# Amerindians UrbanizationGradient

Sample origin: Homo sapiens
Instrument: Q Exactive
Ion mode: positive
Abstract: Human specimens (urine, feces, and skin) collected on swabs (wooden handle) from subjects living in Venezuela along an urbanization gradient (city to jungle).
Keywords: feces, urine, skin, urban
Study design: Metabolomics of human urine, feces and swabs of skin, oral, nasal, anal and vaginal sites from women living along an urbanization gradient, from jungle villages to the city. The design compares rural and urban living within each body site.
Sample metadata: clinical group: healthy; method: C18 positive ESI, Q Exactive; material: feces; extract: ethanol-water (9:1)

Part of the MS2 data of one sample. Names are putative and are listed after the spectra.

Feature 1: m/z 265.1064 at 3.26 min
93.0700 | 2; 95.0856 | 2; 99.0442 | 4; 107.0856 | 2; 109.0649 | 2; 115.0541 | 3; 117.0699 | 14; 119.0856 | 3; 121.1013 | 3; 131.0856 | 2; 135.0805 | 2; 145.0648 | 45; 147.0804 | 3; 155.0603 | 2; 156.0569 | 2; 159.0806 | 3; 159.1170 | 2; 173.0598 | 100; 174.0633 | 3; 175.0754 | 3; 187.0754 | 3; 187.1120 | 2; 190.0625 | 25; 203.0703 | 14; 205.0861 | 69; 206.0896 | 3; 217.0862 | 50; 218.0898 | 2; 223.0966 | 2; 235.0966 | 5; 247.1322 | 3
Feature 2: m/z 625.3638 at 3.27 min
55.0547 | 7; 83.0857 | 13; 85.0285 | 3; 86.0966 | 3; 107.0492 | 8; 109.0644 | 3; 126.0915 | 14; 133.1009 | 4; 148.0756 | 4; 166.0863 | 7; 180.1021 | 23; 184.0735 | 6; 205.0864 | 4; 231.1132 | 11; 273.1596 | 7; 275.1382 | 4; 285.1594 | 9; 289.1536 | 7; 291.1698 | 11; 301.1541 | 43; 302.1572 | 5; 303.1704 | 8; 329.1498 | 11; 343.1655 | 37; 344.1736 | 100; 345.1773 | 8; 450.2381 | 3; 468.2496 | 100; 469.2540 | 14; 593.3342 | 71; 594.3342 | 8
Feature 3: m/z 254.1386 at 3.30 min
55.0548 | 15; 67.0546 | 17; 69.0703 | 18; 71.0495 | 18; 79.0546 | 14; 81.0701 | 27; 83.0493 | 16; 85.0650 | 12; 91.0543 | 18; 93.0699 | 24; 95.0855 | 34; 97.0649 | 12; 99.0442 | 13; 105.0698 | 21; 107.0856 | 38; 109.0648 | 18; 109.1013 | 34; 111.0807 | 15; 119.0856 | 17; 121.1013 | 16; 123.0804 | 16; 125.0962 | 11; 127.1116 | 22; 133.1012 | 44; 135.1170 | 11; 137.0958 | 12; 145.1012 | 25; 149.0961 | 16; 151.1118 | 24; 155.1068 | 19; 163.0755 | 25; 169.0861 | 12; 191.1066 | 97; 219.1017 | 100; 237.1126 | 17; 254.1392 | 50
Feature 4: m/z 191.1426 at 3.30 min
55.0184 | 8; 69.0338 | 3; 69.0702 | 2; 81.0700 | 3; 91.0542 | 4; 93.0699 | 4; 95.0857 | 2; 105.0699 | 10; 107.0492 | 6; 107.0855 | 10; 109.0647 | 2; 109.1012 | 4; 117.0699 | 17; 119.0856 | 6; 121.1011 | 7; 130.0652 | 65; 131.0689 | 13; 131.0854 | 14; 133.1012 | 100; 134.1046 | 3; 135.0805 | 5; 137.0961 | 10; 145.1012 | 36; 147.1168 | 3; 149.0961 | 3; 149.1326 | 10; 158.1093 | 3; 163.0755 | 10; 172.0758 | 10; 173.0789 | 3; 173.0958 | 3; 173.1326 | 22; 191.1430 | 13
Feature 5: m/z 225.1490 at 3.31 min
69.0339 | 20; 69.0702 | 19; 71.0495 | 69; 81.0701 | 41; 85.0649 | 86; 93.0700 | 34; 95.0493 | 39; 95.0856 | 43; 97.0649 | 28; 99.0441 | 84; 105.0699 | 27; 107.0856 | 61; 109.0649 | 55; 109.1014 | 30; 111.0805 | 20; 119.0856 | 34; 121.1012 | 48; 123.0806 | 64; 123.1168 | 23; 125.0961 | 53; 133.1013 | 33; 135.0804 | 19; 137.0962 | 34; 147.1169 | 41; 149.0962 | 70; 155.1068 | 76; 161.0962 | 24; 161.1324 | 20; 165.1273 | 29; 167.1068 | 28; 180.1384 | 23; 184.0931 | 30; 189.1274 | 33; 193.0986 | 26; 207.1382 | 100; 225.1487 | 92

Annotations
1 (265.1064): Composition C14H17O5+; not identified further.
Peak assignments: 235.0966 C13H15O4+ (CH2O lost); 217.0862 C13H13O3+ (CH4O2 lost); 205.0861 C12H13O3+ (C2H4O2 lost); 203.0703 C12H11O3+ (C2H6O2 lost); 190.0625 C11H10O3+•; 173.0598 C11H9O2+ (C3H8O3 lost); 145.0648 C10H9O+; 117.0699 C9H9+
2 (625.3638): Ion C34H49N4O7+, likely [M+H]+ of C34H48N4O7; structure open. Class: Tetrapyrroles and derivatives.
Peak assignments: 593.3342 C33H45N4O6+ (CH4O lost); 468.2496 C26H34N3O5+; 344.1736 C19H24N2O4+•; 343.1655 C19H23N2O4+; 329.1498 C18H21N2O4+; 303.1704 C17H23N2O3+; 301.1541 C17H21N2O3+; 291.1698 C16H23N2O3+; 289.1536 C16H21N2O3+; 285.1594 C17H21N2O2+; 273.1596 C16H21N2O2+; 231.1132 C13H15N2O2+; 205.0864 C12H13O3+; 180.1021 C10H14NO2+; 166.0863 C9H12NO2+; 126.0915 C7H12NO+; 107.0492 C7H7O+; 83.0857 C6H11+; 55.0547 C4H7+
3 (254.1386): Composition C13H20NO4+; not identified further.
Peak assignments: 254.1392 precursor; 237.1126 C13H17O4+ (NH3 lost); 219.1017 C13H15O3+ (H2O + NH3 lost); 191.1066 C12H15O2+ (CH5NO2 lost); 169.0861 C9H13O3+ (C4H7NO lost); 163.0755 C10H11O2+ (C3H9NO2 lost); 155.1068 C9H15O2+ (C4H5NO2 lost); 151.1118 C10H15O+; 149.0961 C10H13O+; 145.1012 C11H13+; 137.0958 C9H13O+; 135.1170 C10H15+; 127.1116 C8H15O+; 119.0856 C9H11+; 111.0807 C7H11O+; 109.1013 C8H13+; 109.0648 C7H9O+; 107.0856 C8H11+; 105.0698 C8H9+; 99.0442 C5H7O2+; 97.0649 C6H9O+; 95.0855 C7H11+; 93.0699 C7H9+; 91.0543 C7H7+; 85.0650 C5H9O+; 83.0493 C5H7O+; 81.0701 C6H9+; 79.0546 C6H7+; 71.0495 C4H7O+; 69.0703 C5H9+; 67.0546 C5H7+; 55.0548 C4H7+
4 (191.1426): Composition C13H19O+; not identified further.
Peak assignments: 191.1430 precursor; 173.1326 C13H17+ (H2O lost); 149.1326 C11H17+ (C2H2O lost); 145.1012 C11H13+ (C2H6O lost); 137.0961 C9H13O+ (C4H6 lost); 135.0805 C9H11O+ (C4H8 lost); 131.0854 C10H11+ (C3H8O lost); 119.0856 C9H11+ (C4H8O lost); 117.0699 C9H9+ (C4H10O lost); 109.1012 C8H13+ (C5H6O lost); 107.0855 C8H11+ (C5H8O lost); 107.0492 C7H7O+ (C6H12 lost); 105.0699 C8H9+ (C5H10O lost); 91.0542 C7H7+; 55.0184 C3H3O+
5 (225.1490): Composition C13H21O3+; not identified further.
Peak assignments: 225.1487 precursor; 207.1382 C13H19O2+ (H2O lost); 189.1274 C13H17O+ (2 H2O lost); 167.1068 C10H15O2+ (C3H6O lost); 165.1273 C11H17O+ (C2H4O2 lost); 161.1324 C12H17+ (CH2O2 + H2O lost); 161.0962 C11H13O+ (C2H8O2 lost); 155.1068 C9H15O2+ (C4H6O lost); 149.0962 C10H13O+ (C3H8O2 lost); 147.1169 C11H15+ (C2H6O3 lost); 137.0962 C9H13O+ (C4H8O2 lost); 135.0804 C9H11O+ (C4H10O2 lost); 123.1168 C9H15+; 119.0856 C9H11+; 111.0805 C7H11O+; 109.1014 C8H13+; 109.0649 C7H9O+; 107.0856 C8H11+; 105.0699 C8H9+; 99.0441 C5H7O2+; 97.0649 C6H9O+; 95.0856 C7H11+; 95.0493 C6H7O+; 93.0700 C7H9+; 85.0649 C5H9O+; 81.0701 C6H9+; 71.0495 C4H7O+; 69.0702 C5H9+; 69.0339 C4H5O+
